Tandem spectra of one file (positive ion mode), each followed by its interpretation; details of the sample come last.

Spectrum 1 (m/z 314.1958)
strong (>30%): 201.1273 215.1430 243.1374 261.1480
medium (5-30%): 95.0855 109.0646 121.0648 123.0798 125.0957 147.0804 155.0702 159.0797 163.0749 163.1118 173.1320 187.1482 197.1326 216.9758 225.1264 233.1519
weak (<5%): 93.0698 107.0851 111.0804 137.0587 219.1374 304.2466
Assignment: C16H28NO5+; most likely C16H24O5 as [M+NH4]+. No structure assigned.
Assigned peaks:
  261.1480 C16H21O3+ (2 H2O + NH3 lost)
  243.1374 C16H19O2+ (H9NO3 lost)
  225.1264 C16H17O+ (H11NO4 lost)
  219.1374 C14H19O2+ (C2H9NO3 lost)
  215.1430 C15H19O+ (CH9NO4 lost)
  201.1273 C14H17O+ (C2H11NO4 lost)
  197.1326 C15H17+ (CH11NO5 lost)
  187.1482 C14H19+ (C2H9NO5 lost)
  173.1320 C13H17+ (C3H11NO5 lost)
  163.1118 C11H15O+ (C5H13NO4 lost)
  163.0749 C10H11O2+ (C6H17NO3 lost)
  159.0797 C11H11O+ (C5H17NO4 lost)
  155.0702 C8H11O3+ (C8H17NO2 lost)
  147.0804 C10H11O+ (C6H17NO4 lost)
  137.0587 C8H9O2+ (C8H19NO3 lost)
  125.0957 C8H13O+ (C8H15NO4 lost)
  123.0798 C8H11O+ (C8H17NO4 lost)
  121.0648 C8H9O+ (C8H19NO4 lost)
  111.0804 C7H11O+
  109.0646 C7H9O+
  107.0851 C8H11+
  95.0855 C7H11+
  93.0698 C7H9+

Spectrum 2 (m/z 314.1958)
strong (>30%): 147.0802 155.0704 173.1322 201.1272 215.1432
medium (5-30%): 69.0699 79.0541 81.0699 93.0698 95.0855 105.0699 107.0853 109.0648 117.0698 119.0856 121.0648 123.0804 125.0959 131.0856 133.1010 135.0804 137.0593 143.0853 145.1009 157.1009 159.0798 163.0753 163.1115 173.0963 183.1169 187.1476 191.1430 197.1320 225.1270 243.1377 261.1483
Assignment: C16H28NO5+; most likely C16H24O5 as [M+NH4]+. No structure assigned.
Assigned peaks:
  261.1483 C16H21O3+ (2 H2O + NH3 lost)
  243.1377 C16H19O2+ (H9NO3 lost)
  225.1270 C16H17O+ (H11NO4 lost)
  215.1432 C15H19O+ (CH9NO4 lost)
  201.1272 C14H17O+ (C2H11NO4 lost)
  197.1320 C15H17+ (CH11NO5 lost)
  191.1430 C13H19O+ (C3H9NO4 lost)
  187.1476 C14H19+ (C2H9NO5 lost)
  183.1169 C14H15+ (C2H13NO5 lost)
  173.1322 C13H17+ (C3H11NO5 lost)
  163.1115 C11H15O+ (C5H13NO4 lost)
  163.0753 C10H11O2+ (C6H17NO3 lost)
  159.0798 C11H11O+ (C5H17NO4 lost)
  157.1009 C12H13+ (C4H15NO5 lost)
  155.0704 C8H11O3+ (C8H17NO2 lost)
  147.0802 C10H11O+ (C6H17NO4 lost)
  145.1009 C11H13+ (C5H15NO5 lost)
  143.0853 C11H11+ (C5H17NO5 lost)
  137.0593 C8H9O2+ (C8H19NO3 lost)
  135.0804 C9H11O+ (C7H17NO4 lost)
  133.1010 C10H13+ (C6H15NO5 lost)
  131.0856 C10H11+ (C6H17NO5 lost)
  125.0959 C8H13O+ (C8H15NO4 lost)
  123.0804 C8H11O+ (C8H17NO4 lost)
  121.0648 C8H9O+ (C8H19NO4 lost)
  119.0856 C9H11+ (C7H17NO5 lost)
  117.0698 C9H9+ (C7H19NO5 lost)
  109.0648 C7H9O+
  107.0853 C8H11+
  105.0699 C8H9+
  95.0855 C7H11+
  93.0698 C7H9+
  81.0699 C6H9+
  79.0541 C6H7+
  69.0699 C5H9+

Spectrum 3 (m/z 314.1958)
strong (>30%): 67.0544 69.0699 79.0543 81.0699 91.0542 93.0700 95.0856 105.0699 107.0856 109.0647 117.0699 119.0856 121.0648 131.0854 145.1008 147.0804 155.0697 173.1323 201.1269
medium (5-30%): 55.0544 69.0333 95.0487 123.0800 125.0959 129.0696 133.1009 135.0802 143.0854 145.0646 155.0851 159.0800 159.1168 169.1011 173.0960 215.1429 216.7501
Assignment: C16H28NO5+; most likely C16H24O5 as [M+NH4]+. No structure assigned.
Assigned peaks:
  215.1429 C15H19O+ (CH9NO4 lost)
  201.1269 C14H17O+ (C2H11NO4 lost)
  173.1323 C13H17+ (C3H11NO5 lost)
  169.1011 C13H13+ (C3H15NO5 lost)
  159.1168 C12H15+ (C4H13NO5 lost)
  159.0800 C11H11O+ (C5H17NO4 lost)
  155.0851 C12H11+ (C4H17NO5 lost)
  155.0697 C8H11O3+ (C8H17NO2 lost)
  147.0804 C10H11O+ (C6H17NO4 lost)
  145.1008 C11H13+ (C5H15NO5 lost)
  145.0646 C10H9O+ (C6H19NO4 lost)
  143.0854 C11H11+ (C5H17NO5 lost)
  135.0802 C9H11O+ (C7H17NO4 lost)
  133.1009 C10H13+ (C6H15NO5 lost)
  131.0854 C10H11+ (C6H17NO5 lost)
  129.0696 C10H9+ (C6H19NO5 lost)
  125.0959 C8H13O+ (C8H15NO4 lost)
  123.0800 C8H11O+ (C8H17NO4 lost)
  121.0648 C8H9O+ (C8H19NO4 lost)
  119.0856 C9H11+ (C7H17NO5 lost)
  117.0699 C9H9+ (C7H19NO5 lost)
  109.0647 C7H9O+
  107.0856 C8H11+
  105.0699 C8H9+
  95.0856 C7H11+
  95.0487 C6H7O+
  93.0700 C7H9+
  91.0542 C7H7+
  81.0699 C6H9+
  79.0543 C6H7+
  69.0699 C5H9+
  69.0333 C4H5O+
  67.0544 C5H7+
  55.0544 C4H7+

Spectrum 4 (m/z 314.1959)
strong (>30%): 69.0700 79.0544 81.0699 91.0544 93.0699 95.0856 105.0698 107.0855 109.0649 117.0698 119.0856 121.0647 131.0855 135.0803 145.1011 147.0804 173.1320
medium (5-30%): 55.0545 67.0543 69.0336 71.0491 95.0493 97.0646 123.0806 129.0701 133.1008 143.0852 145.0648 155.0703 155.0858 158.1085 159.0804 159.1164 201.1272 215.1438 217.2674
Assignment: C16H28NO5+; most likely C16H24O5 as [M+NH4]+. No structure assigned.
Assigned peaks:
  215.1438 C15H19O+ (CH9NO4 lost)
  201.1272 C14H17O+ (C2H11NO4 lost)
  173.1320 C13H17+ (C3H11NO5 lost)
  159.1164 C12H15+ (C4H13NO5 lost)
  159.0804 C11H11O+ (C5H17NO4 lost)
  155.0858 C12H11+ (C4H17NO5 lost)
  155.0703 C8H11O3+ (C8H17NO2 lost)
  147.0804 C10H11O+ (C6H17NO4 lost)
  145.1011 C11H13+ (C5H15NO5 lost)
  145.0648 C10H9O+ (C6H19NO4 lost)
  143.0852 C11H11+ (C5H17NO5 lost)
  135.0803 C9H11O+ (C7H17NO4 lost)
  133.1008 C10H13+ (C6H15NO5 lost)
  131.0855 C10H11+ (C6H17NO5 lost)
  129.0701 C10H9+ (C6H19NO5 lost)
  123.0806 C8H11O+ (C8H17NO4 lost)
  121.0647 C8H9O+ (C8H19NO4 lost)
  119.0856 C9H11+ (C7H17NO5 lost)
  117.0698 C9H9+ (C7H19NO5 lost)
  109.0649 C7H9O+
  107.0855 C8H11+
  105.0698 C8H9+
  97.0646 C6H9O+
  95.0856 C7H11+
  95.0493 C6H7O+
  93.0699 C7H9+
  91.0544 C7H7+
  81.0699 C6H9+
  79.0544 C6H7+
  71.0491 C4H7O+
  69.0700 C5H9+
  69.0336 C4H5O+
  67.0543 C5H7+
  55.0545 C4H7+

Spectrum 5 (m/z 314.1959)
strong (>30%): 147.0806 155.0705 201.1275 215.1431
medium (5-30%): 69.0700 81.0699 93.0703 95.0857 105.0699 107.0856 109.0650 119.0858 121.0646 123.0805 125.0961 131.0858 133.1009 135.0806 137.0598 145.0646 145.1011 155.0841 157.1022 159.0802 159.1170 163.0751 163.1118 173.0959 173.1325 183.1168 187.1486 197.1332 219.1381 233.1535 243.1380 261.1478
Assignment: C16H28NO5+; most likely C16H24O5 as [M+NH4]+. No structure assigned.
Assigned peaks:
  261.1478 C16H21O3+ (2 H2O + NH3 lost)
  243.1380 C16H19O2+ (H9NO3 lost)
  233.1535 C15H21O2+ (CH7NO3 lost)
  219.1381 C14H19O2+ (C2H9NO3 lost)
  215.1431 C15H19O+ (CH9NO4 lost)
  201.1275 C14H17O+ (C2H11NO4 lost)
  197.1332 C15H17+ (CH11NO5 lost)
  187.1486 C14H19+ (C2H9NO5 lost)
  183.1168 C14H15+ (C2H13NO5 lost)
  173.1325 C13H17+ (C3H11NO5 lost)
  163.1118 C11H15O+ (C5H13NO4 lost)
  163.0751 C10H11O2+ (C6H17NO3 lost)
  159.1170 C12H15+ (C4H13NO5 lost)
  159.0802 C11H11O+ (C5H17NO4 lost)
  155.0705 C8H11O3+ (C8H17NO2 lost)
  147.0806 C10H11O+ (C6H17NO4 lost)
  145.1011 C11H13+ (C5H15NO5 lost)
  145.0646 C10H9O+ (C6H19NO4 lost)
  137.0598 C8H9O2+ (C8H19NO3 lost)
  135.0806 C9H11O+ (C7H17NO4 lost)
  133.1009 C10H13+ (C6H15NO5 lost)
  131.0858 C10H11+ (C6H17NO5 lost)
  125.0961 C8H13O+ (C8H15NO4 lost)
  123.0805 C8H11O+ (C8H17NO4 lost)
  121.0646 C8H9O+ (C8H19NO4 lost)
  119.0858 C9H11+ (C7H17NO5 lost)
  109.0650 C7H9O+
  107.0856 C8H11+
  105.0699 C8H9+
  95.0857 C7H11+
  93.0703 C7H9+
  81.0699 C6H9+
  69.0700 C5H9+

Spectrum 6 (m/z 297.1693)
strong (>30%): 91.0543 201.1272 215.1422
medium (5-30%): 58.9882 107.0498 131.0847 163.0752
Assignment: The ion is C16H25O5+. This ion alone may not settle the call.
Assigned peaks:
  215.1422 C15H19O+ (CH6O4 lost)
  201.1272 C14H17O+ (C2H8O4 lost)
  163.0752 C10H11O2+ (C6H14O3 lost)
  131.0847 C10H11+ (C6H14O5 lost)
  107.0498 C7H7O+ (C9H18O4 lost)
  91.0543 C7H7+

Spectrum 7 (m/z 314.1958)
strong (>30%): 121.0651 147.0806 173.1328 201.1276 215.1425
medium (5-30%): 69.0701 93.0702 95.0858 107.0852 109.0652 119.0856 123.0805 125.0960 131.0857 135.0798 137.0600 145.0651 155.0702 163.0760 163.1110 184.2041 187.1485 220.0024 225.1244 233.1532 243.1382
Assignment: C16H28NO5+; most likely C16H24O5 as [M+NH4]+. No structure assigned.
Assigned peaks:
  243.1382 C16H19O2+ (H9NO3 lost)
  233.1532 C15H21O2+ (CH7NO3 lost)
  215.1425 C15H19O+ (CH9NO4 lost)
  201.1276 C14H17O+ (C2H11NO4 lost)
  187.1485 C14H19+ (C2H9NO5 lost)
  173.1328 C13H17+ (C3H11NO5 lost)
  163.1110 C11H15O+ (C5H13NO4 lost)
  163.0760 C10H11O2+ (C6H17NO3 lost)
  155.0702 C8H11O3+ (C8H17NO2 lost)
  147.0806 C10H11O+ (C6H17NO4 lost)
  145.0651 C10H9O+ (C6H19NO4 lost)
  137.0600 C8H9O2+ (C8H19NO3 lost)
  135.0798 C9H11O+ (C7H17NO4 lost)
  131.0857 C10H11+ (C6H17NO5 lost)
  125.0960 C8H13O+ (C8H15NO4 lost)
  123.0805 C8H11O+ (C8H17NO4 lost)
  121.0651 C8H9O+ (C8H19NO4 lost)
  119.0856 C9H11+ (C7H17NO5 lost)
  109.0652 C7H9O+
  107.0852 C8H11+
  95.0858 C7H11+
  93.0702 C7H9+
  69.0701 C5H9+

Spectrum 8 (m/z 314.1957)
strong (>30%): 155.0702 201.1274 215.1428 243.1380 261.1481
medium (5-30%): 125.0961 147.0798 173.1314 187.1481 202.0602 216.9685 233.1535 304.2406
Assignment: C16H28NO5+; most likely C16H24O5 as [M+NH4]+. No structure assigned.
Assigned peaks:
  261.1481 C16H21O3+ (2 H2O + NH3 lost)
  243.1380 C16H19O2+ (H9NO3 lost)
  233.1535 C15H21O2+ (CH7NO3 lost)
  215.1428 C15H19O+ (CH9NO4 lost)
  201.1274 C14H17O+ (C2H11NO4 lost)
  187.1481 C14H19+ (C2H9NO5 lost)
  155.0702 C8H11O3+ (C8H17NO2 lost)
  147.0798 C10H11O+ (C6H17NO4 lost)
  125.0961 C8H13O+ (C8H15NO4 lost)

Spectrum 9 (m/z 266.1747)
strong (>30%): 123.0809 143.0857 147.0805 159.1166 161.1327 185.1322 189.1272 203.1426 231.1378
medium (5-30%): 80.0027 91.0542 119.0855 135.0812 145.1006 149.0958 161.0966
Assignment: C15H24NO3+; most likely C15H20O3 as [M+NH4]+. No structure assigned. Class: Prenol lipids.
Assigned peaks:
  231.1378 C15H19O2+ (H2O + NH3 lost)
  203.1426 C14H19O+ (CH5NO2 lost)
  189.1272 C13H17O+ (C2H7NO2 lost)
  185.1322 C14H17+ (CH7NO3 lost)
  161.1327 C12H17+ (C3H7NO3 lost)
  161.0966 C11H13O+ (C4H11NO2 lost)
  159.1166 C12H15+ (C3H9NO3 lost)
  149.0958 C10H13O+ (C5H11NO2 lost)
  147.0805 C10H11O+ (C5H13NO2 lost)
  145.1006 C11H13+ (C4H11NO3 lost)
  143.0857 C11H11+ (C4H13NO3 lost)
  135.0812 C9H11O+ (C6H13NO2 lost)
  123.0809 C8H11O+ (C7H13NO2 lost)
  119.0855 C9H11+ (C6H13NO3 lost)
  91.0542 C7H7+ (C8H17NO3 lost)
Candidates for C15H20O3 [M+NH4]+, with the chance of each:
  2,3-dihydroaromaticin, C=C1C(=O)OC2CC(C)C3CCC(=O)C3(C)CC12, p=26%
  parthenolide, C=C1C(=O)OC2C1CCC(C)=CCCC1(C)OC21, p=5%
  Damsin, C=C1C(=O)OC2C1CCC(C)C1CCC(=O)C12C, p=3%
  other, p=66%

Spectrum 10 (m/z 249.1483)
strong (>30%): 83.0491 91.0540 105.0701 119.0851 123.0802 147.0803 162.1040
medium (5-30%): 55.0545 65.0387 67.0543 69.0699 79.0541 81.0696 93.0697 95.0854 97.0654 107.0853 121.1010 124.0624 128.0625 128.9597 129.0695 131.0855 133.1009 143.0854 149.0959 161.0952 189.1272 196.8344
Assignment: The ion is C15H21O3+.
Assigned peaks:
  189.1272 C13H17O+ (C2H4O2 lost)
  162.1040 C11H14O+•
  161.0952 C11H13O+ (C4H8O2 lost)
  149.0959 C10H13O+ (C5H8O2 lost)
  147.0803 C10H11O+ (C5H10O2 lost)
  143.0854 C11H11+ (C4H10O3 lost)
  133.1009 C10H13+ (C5H8O3 lost)
  131.0855 C10H11+ (C5H10O3 lost)
  129.0695 C10H9+ (C5H12O3 lost)
  123.0802 C8H11O+ (C7H10O2 lost)
  121.1010 C9H13+ (C6H8O3 lost)
  119.0851 C9H11+ (C6H10O3 lost)
  107.0853 C8H11+ (C7H10O3 lost)
  105.0701 C8H9+ (C7H12O3 lost)
  97.0654 C6H9O+ (C9H12O2 lost)
  95.0854 C7H11+ (C8H10O3 lost)
  93.0697 C7H9+ (C8H12O3 lost)
  91.0540 C7H7+ (C8H14O3 lost)
  83.0491 C5H7O+ (C10H14O2 lost)
  81.0696 C6H9+ (C9H12O3 lost)
  79.0541 C6H7+ (C9H14O3 lost)
  69.0699 C5H9+ (C10H12O3 lost)
  67.0543 C5H7+ (C10H14O3 lost)
  65.0387 C5H5+ (C10H16O3 lost)
  55.0545 C4H7+ (C11H14O3 lost)

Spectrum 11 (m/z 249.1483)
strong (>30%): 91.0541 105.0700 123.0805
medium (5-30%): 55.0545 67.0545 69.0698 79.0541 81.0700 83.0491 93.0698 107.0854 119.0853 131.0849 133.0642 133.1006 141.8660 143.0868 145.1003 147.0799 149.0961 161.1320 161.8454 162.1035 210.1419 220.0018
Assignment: The ion is C15H21O3+.
Assigned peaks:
  162.1035 C11H14O+•
  161.1320 C12H17+ (C3H4O3 lost)
  149.0961 C10H13O+ (C5H8O2 lost)
  147.0799 C10H11O+ (C5H10O2 lost)
  145.1003 C11H13+ (C4H8O3 lost)
  133.1006 C10H13+ (C5H8O3 lost)
  133.0642 C9H9O+ (C6H12O2 lost)
  131.0849 C10H11+ (C5H10O3 lost)
  123.0805 C8H11O+ (C7H10O2 lost)
  119.0853 C9H11+ (C6H10O3 lost)
  107.0854 C8H11+ (C7H10O3 lost)
  105.0700 C8H9+ (C7H12O3 lost)
  93.0698 C7H9+ (C8H12O3 lost)
  91.0541 C7H7+ (C8H14O3 lost)
  83.0491 C5H7O+ (C10H14O2 lost)
  81.0700 C6H9+ (C9H12O3 lost)
  79.0541 C6H7+ (C9H14O3 lost)
  69.0698 C5H9+ (C10H12O3 lost)
  67.0545 C5H7+ (C10H14O3 lost)
  55.0545 C4H7+ (C11H14O3 lost)

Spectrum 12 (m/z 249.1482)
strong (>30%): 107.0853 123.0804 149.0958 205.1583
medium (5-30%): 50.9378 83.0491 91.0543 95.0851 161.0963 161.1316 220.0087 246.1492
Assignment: The ion is C15H21O3+.
Assigned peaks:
  205.1583 C14H21O+ (CO2 lost)
  161.1316 C12H17+ (C3H4O3 lost)
  161.0963 C11H13O+ (C4H8O2 lost)
  149.0958 C10H13O+ (C5H8O2 lost)
  123.0804 C8H11O+ (C7H10O2 lost)
  107.0853 C8H11+ (C7H10O3 lost)
  95.0851 C7H11+ (C8H10O3 lost)
  91.0543 C7H7+ (C8H14O3 lost)
  83.0491 C5H7O+ (C10H14O2 lost)

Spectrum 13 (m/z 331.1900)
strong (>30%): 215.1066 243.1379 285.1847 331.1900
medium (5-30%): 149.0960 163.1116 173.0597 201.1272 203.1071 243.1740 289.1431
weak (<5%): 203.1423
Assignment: C20H27O4+; most likely C20H26O4 as [M+H]+. No structure assigned. Class: Prenol lipids.
Assigned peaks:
  331.1900 C20H27O4+ (precursor)
  289.1431 C17H21O4+ (C3H6 lost)
  285.1847 C19H25O2+ (CH2O2 lost)
  243.1740 C17H23O+ (C3H4O3 lost)
  243.1379 C16H19O2+ (C4H8O2 lost)
  215.1066 C14H15O2+ (C6H12O2 lost)
  203.1423 C14H19O+ (C6H8O3 lost)
  203.1071 C13H15O2+ (C7H12O2 lost)
  201.1272 C14H17O+ (C6H10O3 lost)
  173.0597 C11H9O2+ (C9H18O2 lost)
  163.1116 C11H15O+ (C9H12O3 lost)
  149.0960 C10H13O+ (C10H14O3 lost)
Candidates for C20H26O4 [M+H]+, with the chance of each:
  CC(C)c1cc2c(cc1O)C1(C(=O)O)CCCC(C)(C)C1CC2=O, p=11%
  Carnosol, CC(C)c1cc2c(c(O)c1O)C13CCCC(C)(C)C1CC2OC3=O, p=7%
  CC(C)c1cc2c(cc1O)C1(C(=O)O)CC(=O)CC(C)(C)C1CC2, p=6%
  CC(C)c1c(O)cc2c(c1O)C1CC3C(C)(C)CCCC23C(=O)O1, p=4%
  other, p=72%

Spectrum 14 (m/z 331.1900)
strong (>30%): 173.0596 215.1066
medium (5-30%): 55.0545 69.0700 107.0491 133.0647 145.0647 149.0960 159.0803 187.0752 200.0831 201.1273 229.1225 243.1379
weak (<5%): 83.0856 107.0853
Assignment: C20H27O4+; most likely C20H26O4 as [M+H]+. No structure assigned. Class: Prenol lipids.
Assigned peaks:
  243.1379 C16H19O2+ (C4H8O2 lost)
  229.1225 C15H17O2+ (C5H10O2 lost)
  215.1066 C14H15O2+ (C6H12O2 lost)
  201.1273 C14H17O+ (C6H10O3 lost)
  200.0831 C13H12O2+•
  187.0752 C12H11O2+ (C8H16O2 lost)
  173.0596 C11H9O2+ (C9H18O2 lost)
  159.0803 C11H11O+ (C9H16O3 lost)
  149.0960 C10H13O+ (C10H14O3 lost)
  145.0647 C10H9O+ (C10H18O3 lost)
  133.0647 C9H9O+ (C11H18O3 lost)
  107.0853 C8H11+
  107.0491 C7H7O+
  83.0856 C6H11+
  69.0700 C5H9+
  55.0545 C4H7+
Candidates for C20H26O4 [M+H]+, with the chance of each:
  CC(C)c1cc2c(cc1O)C1(C(=O)O)CCCC(C)(C)C1CC2=O, p=41%
  Hypargenin a, CC(C)c1cc2c(cc1O)C1(C)C(=O)CCC(C)(C)C1C(O)C2=O, p=3%
  CC(C)c1cc2c(cc1O)C(=O)CC1C(C)(C)CCCC21C(=O)O (in silico), p=3%
  other, p=53%

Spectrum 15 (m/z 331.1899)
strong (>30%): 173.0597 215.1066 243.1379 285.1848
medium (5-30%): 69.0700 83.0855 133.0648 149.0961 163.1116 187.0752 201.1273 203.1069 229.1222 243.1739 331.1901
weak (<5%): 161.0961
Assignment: C20H27O4+; most likely C20H26O4 as [M+H]+. No structure assigned.
Assigned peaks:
  331.1901 C20H27O4+ (precursor)
  285.1848 C19H25O2+ (CH2O2 lost)
  243.1739 C17H23O+ (C3H4O3 lost)
  243.1379 C16H19O2+ (C4H8O2 lost)
  229.1222 C15H17O2+ (C5H10O2 lost)
  215.1066 C14H15O2+ (C6H12O2 lost)
  203.1069 C13H15O2+ (C7H12O2 lost)
  201.1273 C14H17O+ (C6H10O3 lost)
  187.0752 C12H11O2+ (C8H16O2 lost)
  173.0597 C11H9O2+ (C9H18O2 lost)
  163.1116 C11H15O+ (C9H12O3 lost)
  161.0961 C11H13O+ (C9H14O3 lost)
  149.0961 C10H13O+ (C10H14O3 lost)
  133.0648 C9H9O+ (C11H18O3 lost)
  83.0855 C6H11+
  69.0700 C5H9+
Candidates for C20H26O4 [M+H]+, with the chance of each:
  CC(C)c1cc2c(cc1O)C1(C(=O)O)CCCC(C)(C)C1CC2=O, p=11%
  Carnosol, CC(C)c1cc2c(c(O)c1O)C13CCCC(C)(C)C1CC2OC3=O, p=7%
  CC(C)c1cc2c(cc1O)C1(C(=O)O)CC(=O)CC(C)(C)C1CC2, p=6%
  CC(C)c1c(O)cc2c(c1O)C1CC3C(C)(C)CCCC23C(=O)O1, p=4%
  other, p=72%

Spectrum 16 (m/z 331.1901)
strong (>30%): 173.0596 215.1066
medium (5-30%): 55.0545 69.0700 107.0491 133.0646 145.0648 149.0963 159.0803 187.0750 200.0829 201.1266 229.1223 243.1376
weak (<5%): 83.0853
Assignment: C20H27O4+; most likely C20H26O4 as [M+H]+. No structure assigned. Class: Prenol lipids.
Assigned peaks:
  243.1376 C16H19O2+ (C4H8O2 lost)
  229.1223 C15H17O2+ (C5H10O2 lost)
  215.1066 C14H15O2+ (C6H12O2 lost)
  201.1266 C14H17O+ (C6H10O3 lost)
  200.0829 C13H12O2+•
  187.0750 C12H11O2+ (C8H16O2 lost)
  173.0596 C11H9O2+ (C9H18O2 lost)
  159.0803 C11H11O+ (C9H16O3 lost)
  149.0963 C10H13O+ (C10H14O3 lost)
  145.0648 C10H9O+ (C10H18O3 lost)
  133.0646 C9H9O+ (C11H18O3 lost)
  107.0491 C7H7O+
  83.0853 C6H11+
  69.0700 C5H9+
  55.0545 C4H7+
Candidates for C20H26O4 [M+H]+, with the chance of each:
  CC(C)c1cc2c(cc1O)C1(C(=O)O)CCCC(C)(C)C1CC2=O, p=41%
  Hypargenin a, CC(C)c1cc2c(cc1O)C1(C)C(=O)CCC(C)(C)C1C(O)C2=O, p=3%
  CC(C)c1cc2c(cc1O)C(=O)CC1C(C)(C)CCCC21C(=O)O (in silico), p=3%
  other, p=53%

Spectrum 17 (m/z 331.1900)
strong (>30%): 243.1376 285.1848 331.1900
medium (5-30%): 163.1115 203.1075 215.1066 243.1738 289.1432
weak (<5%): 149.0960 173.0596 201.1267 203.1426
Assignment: C20H27O4+; most likely C20H26O4 as [M+H]+. No structure assigned. Class: Prenol lipids.
Assigned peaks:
  331.1900 C20H27O4+ (precursor)
  289.1432 C17H21O4+ (C3H6 lost)
  285.1848 C19H25O2+ (CH2O2 lost)
  243.1738 C17H23O+ (C3H4O3 lost)
  243.1376 C16H19O2+ (C4H8O2 lost)
  215.1066 C14H15O2+ (C6H12O2 lost)
  203.1426 C14H19O+ (C6H8O3 lost)
  203.1075 C13H15O2+ (C7H12O2 lost)
  201.1267 C14H17O+ (C6H10O3 lost)
  173.0596 C11H9O2+ (C9H18O2 lost)
  163.1115 C11H15O+ (C9H12O3 lost)
  149.0960 C10H13O+ (C10H14O3 lost)
Candidates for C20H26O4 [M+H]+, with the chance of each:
  CC(C)c1cc2c(cc1O)C1(C(=O)O)CCCC(C)(C)C1CC2=O, p=11%
  Carnosol, CC(C)c1cc2c(c(O)c1O)C13CCCC(C)(C)C1CC2OC3=O, p=7%
  CC(C)c1cc2c(cc1O)C1(C(=O)O)CC(=O)CC(C)(C)C1CC2, p=6%
  CC(C)c1c(O)cc2c(c1O)C1CC3C(C)(C)CCCC23C(=O)O1, p=4%
  other, p=72%

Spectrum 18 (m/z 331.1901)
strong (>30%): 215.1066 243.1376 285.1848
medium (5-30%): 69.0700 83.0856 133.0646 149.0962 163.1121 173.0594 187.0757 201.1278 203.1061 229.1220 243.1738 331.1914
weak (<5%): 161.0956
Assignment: C20H27O4+; most likely C20H26O4 as [M+H]+. No structure assigned. Class: Prenol lipids.
Assigned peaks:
  331.1914 C20H27O4+ (precursor)
  285.1848 C19H25O2+ (CH2O2 lost)
  243.1738 C17H23O+ (C3H4O3 lost)
  243.1376 C16H19O2+ (C4H8O2 lost)
  229.1220 C15H17O2+ (C5H10O2 lost)
  215.1066 C14H15O2+ (C6H12O2 lost)
  203.1061 C13H15O2+ (C7H12O2 lost)
  201.1278 C14H17O+ (C6H10O3 lost)
  187.0757 C12H11O2+ (C8H16O2 lost)
  173.0594 C11H9O2+ (C9H18O2 lost)
  163.1121 C11H15O+ (C9H12O3 lost)
  161.0956 C11H13O+ (C9H14O3 lost)
  149.0962 C10H13O+ (C10H14O3 lost)
  133.0646 C9H9O+ (C11H18O3 lost)
  83.0856 C6H11+
  69.0700 C5H9+
Candidates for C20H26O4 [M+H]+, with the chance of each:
  CC(C)c1cc2c(cc1O)C1(C(=O)O)CCCC(C)(C)C1CC2=O, p=11%
  Carnosol, CC(C)c1cc2c(c(O)c1O)C13CCCC(C)(C)C1CC2OC3=O, p=7%
  CC(C)c1cc2c(cc1O)C1(C(=O)O)CC(=O)CC(C)(C)C1CC2, p=6%
  CC(C)c1c(O)cc2c(c1O)C1CC3C(C)(C)CCCC23C(=O)O1, p=4%
  other, p=72%
